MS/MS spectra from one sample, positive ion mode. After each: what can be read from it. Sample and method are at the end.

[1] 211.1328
57.0340 0.366 <C3H5O+>
71.0495 0.170 <C4H7O+>
93.0700 0.241 <C7H9+>
99.0441 0.705 <C5H7O2+>
109.0649 0.348 <C7H9O+>
123.0805 0.165
125.0962 0.186
133.1013 0.324 <C10H13+>
135.0805 0.344
147.0805 0.182 <C10H11O+>
149.0599 0.224 <C9H9O2+>
151.1119 0.162 <C10H15O+>
153.0912 1.000 <C9H13O2+>
167.0705 0.224 <C9H11O3+>
175.0756 0.157
175.1118 0.174 <C12H15O+>
193.1224 0.273 <C12H17O2+>
211.1318 0.158 <C12H19O3+ precursor>
Composition C12H19O3+; not identified further. Eluted at 1.9 min.

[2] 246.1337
95.0856 0.071 <C7H11+>
99.0441 0.109 <C5H7O2+>
109.0650 0.058 <C7H9O+>
123.0806 0.069
133.1013 0.058 <C10H13+>
141.0910 0.080 <C8H13O2+>
165.0912 0.114 <C10H13O2+>
169.0862 1.000 <C9H13O3+>
170.0895 0.110
183.1017 0.475 <C10H15O3+>
184.1052 0.060
189.0912 0.261
193.0862 0.081 <C11H13O3+>
193.1225 0.101
211.0968 0.197 <C11H15O4+>
211.1324 0.095
229.1070 0.458 <C11H17O5+>
230.1109 0.064
Likely formula C11H16O5 ([M+NH4]+, ion C11H20NO5+). Eluted at 1.9 min.

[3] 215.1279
71.0495 0.494 <C4H7O+>
81.0701 0.777 <C6H9+>
95.0856 0.856 <C7H11+>
101.0598 0.183 <C5H9O2+>
107.0857 0.283 <C8H11+>
109.0650 0.303 <C7H9O+>
109.1013 0.249 <C8H13+>
111.0806 0.258 <C7H11O+>
119.0857 0.222 <C9H11+>
127.1119 0.939 <C8H15O+>
133.1013 0.367 <C10H13+>
137.0963 0.515 <C9H13O+>
151.1120 0.783 <C10H15O+>
155.1068 0.965 <C9H15O2+>
161.0964 0.255 <C11H13O+>
179.1069 1.000 <C11H15O2+>
197.1174 0.761 <C11H17O3+>
215.1270 0.282 <C11H19O4+ precursor>
Composition C11H19O4+; not identified further. Eluted at 1.8 min.

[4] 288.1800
93.0700 0.341 <C7H9+>
97.0649 0.317 <C6H9O+>
99.0441 0.512 <C5H7O2+>
101.0598 0.330 <C5H9O2+>
107.0855 0.344 <C8H11+>
109.0649 0.428 <C7H9O+>
121.0649 0.537 <C8H9O+>
123.0806 0.330
147.1170 0.315 <C11H15+>
149.0963 0.537 <C10H13O+>
193.1229 0.327 <C12H17O2+>
207.1382 1.000 <C13H19O2+>
217.1227 0.744 <C14H17O2+>
225.1488 0.427 <C13H21O3+>
231.0541 0.417
235.1330 0.660 <C14H19O3+>
253.1072 0.482
253.1432 0.433 <C14H21O4+>
Composition C14H26NO5+; not identified further. Eluted at 1.9 min.

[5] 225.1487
71.0495 0.294 <C4H7O+>
95.0492 0.312 <C6H7O+>
97.0649 0.331 <C6H9O+>
99.0441 0.715 <C5H7O2+>
107.0856 0.347 <C8H11+>
109.0649 0.321 <C7H9O+>
119.0856 0.522 <C9H11+>
121.1013 0.524
123.0805 0.813
125.0962 0.327
139.0755 1.000 <C8H11O2+>
143.1069 0.258 <C8H15O2+>
149.0963 0.540 <C10H13O+>
161.0963 0.336 <C11H13O+>
161.1327 0.383 <C12H17+>
165.1277 0.277 <C11H17O+>
207.1381 0.709 <C13H19O2+>
225.1486 0.290 <C13H21O3+ precursor>
Composition C13H21O3+; not identified further. Co-elutes with scan 4, which gives this ion as a fragment: possibly formed in the source. Eluted at 1.9 min.

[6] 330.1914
93.0699 0.400 <C7H9+>
95.0493 0.479 <C6H7O+>
97.0650 0.432 <C6H9O+>
99.0441 0.568 <C5H7O2+>
107.0855 0.424 <C8H11+>
109.0650 0.672 <C7H9O+>
123.0807 0.604
125.0599 0.816 <C7H9O2+>
125.0962 0.410
137.0597 0.598 <C8H9O2+>
149.0961 0.425 <C10H13O+>
151.0754 1.000 <C9H11O2+>
161.0966 0.421 <C11H13O+>
189.0915 0.456
207.1025 0.418
209.1175 0.695 <C12H17O3+>
225.1117 0.469 <C12H17O4+>
330.1914 0.398 <C16H28NO6+ precursor>
Likely formula C16H24O6 ([M+NH4]+, ion C16H28NO6+). Eluted at 1.8 min.
Possible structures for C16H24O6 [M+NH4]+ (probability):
- CC(C)(O)C1CC23OC2C2OC(C)(C)C(O)CC24OC4C3O1 10%
- not listed 90%

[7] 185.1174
71.0495 0.395 <C4H7O+>
79.0545 0.096 <C6H7+>
81.0701 0.325 <C6H9+>
84.0152 0.069
93.0700 0.135 <C7H9+>
95.0856 0.142 <C7H11+>
97.0649 0.082 <C6H9O+>
107.0857 0.188 <C8H11+>
109.0649 0.084 <C7H9O+>
121.1013 1.000
122.1046 0.118
123.1169 0.265 <C9H15+>
125.0599 0.172 <C7H9O2+>
125.0962 0.086
139.1119 0.451 <C9H15O+>
149.0964 0.169 <C10H13O+>
167.1070 0.250 <C10H15O2+>
185.1176 0.205 <C10H17O3+ precursor>
Composition C10H17O3+; not identified further. Eluted at 1.9 min.

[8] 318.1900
95.0493 0.502 <C6H7O+>
97.0650 0.179 <C6H9O+>
99.0442 0.558 <C5H7O2+>
101.0598 0.152 <C5H9O2+>
109.0650 0.317 <C7H9O+>
111.0805 0.152 <C7H11O+>
121.1013 0.163
123.0806 0.164
127.0756 0.140 <C7H11O2+>
153.0912 0.485 <C9H13O2+>
183.1017 0.211 <C10H15O3+>
205.1225 0.156 <C13H17O2+>
223.1334 0.347 <C13H19O3+>
247.1328 0.346 <C15H19O3+>
265.1435 1.000 <C15H21O4+>
266.1467 0.195
283.1538 0.721 <C15H23O5+>
284.1574 0.138
Likely formula C15H24O6 ([M+NH4]+, ion C15H28NO6+). Eluted at 1.8 min.

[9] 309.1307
87.0443 0.091 <C4H7O2+>
93.0700 0.062 <C7H9+>
95.0492 0.080 <C6H7O+>
97.0650 0.073 <C6H9O+>
99.0442 0.094 <C5H7O2+>
107.0857 0.073 <C8H11+>
109.0649 0.094 <C7H9O+>
123.0807 0.090
125.0599 0.068 <C7H9O2+>
125.0961 0.073
135.1172 0.059 <C10H15+>
137.0599 0.094 <C8H9O2+>
153.0912 0.110 <C9H13O2+>
163.1121 0.065 <C11H15O+>
247.1318 0.109 <C13H20NaO3+>
255.1217 0.070
291.1201 0.068 <C14H20NaO5+>
309.1302 1.000 <C14H22NaO6+ precursor>
Likely formula C14H22O6 ([M+Na]+, ion C14H22NaO6+). Eluted at 1.8 min.

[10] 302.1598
95.0492 0.053 <C6H7O+>
97.0649 0.079 <C6H9O+>
99.0442 0.132 <C5H7O2+>
101.0599 0.052 <C5H9O2+>
125.0598 0.303 <C7H9O2+>
137.0599 0.183 <C8H9O2+>
139.0755 0.056 <C8H11O2+>
151.0392 0.066 <C8H7O3+>
203.1068 0.112 <C13H15O2+>
207.1017 0.054 <C12H15O3+>
221.1176 0.128 <C13H17O3+>
231.1020 0.117 <C14H15O3+>
247.0264 0.121
249.1123 0.340 <C14H17O4+>
250.1155 0.059
267.1227 1.000 <C14H19O5+>
268.1261 0.179
285.1329 0.132 <C14H21O6+>
Likely formula C14H20O6 ([M+NH4]+, ion C14H24NO6+). Eluted at 1.9 min.

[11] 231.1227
55.0548 0.169 <C4H7+>
57.0340 0.116 <C3H5O+>
69.0702 0.140 <C5H9+>
83.0857 1.000 <C6H11+>
87.0442 0.105 <C4H7O2+>
111.0805 0.557 <C7H11O+>
129.0911 0.114 <C7H13O2+>
137.0963 0.097 <C9H13O+>
139.0755 0.101 <C8H11O2+>
151.1120 0.180 <C10H15O+>
157.0862 0.275 <C8H13O3+>
175.0967 0.738 <C8H15O4+>
177.0910 0.111 <C11H13O2+>
179.1068 0.292
197.1173 0.312
213.1123 0.347 <C11H17O4+>
215.1282 0.103
231.1227 0.412 <C11H19O5+ precursor>
Composition C11H19O5+; not identified further. Eluted at 1.8 min.

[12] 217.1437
55.0548 0.608 <C4H7+>
57.0340 0.265 <C3H5O+>
67.0546 0.198 <C5H7+>
69.0703 0.168 <C5H9+>
79.0545 0.363 <C6H7+>
81.0701 0.241 <C6H9+>
83.0857 0.305 <C6H11+>
87.0443 0.081 <C4H7O2+>
95.0856 0.090 <C7H11+>
97.1013 1.000 <C7H13+>
107.0856 0.387 <C8H11+>
121.1012 0.094
125.0962 0.680
143.1069 0.088 <C8H15O2+>
163.1118 0.083 <C11H15O+>
181.1231 0.085 <C11H17O2+>
183.1019 0.087 <C10H15O3+>
217.1438 0.808 <C11H21O4+ precursor>
Composition C11H21O4+; not identified further. Eluted at 1.9 min.

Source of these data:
Organism or sample type: Homo sapiens
MS platform: Q Exactive
Material: arm skin swab
Extract: ethanol-water (9:1)
Time: day 3
Method: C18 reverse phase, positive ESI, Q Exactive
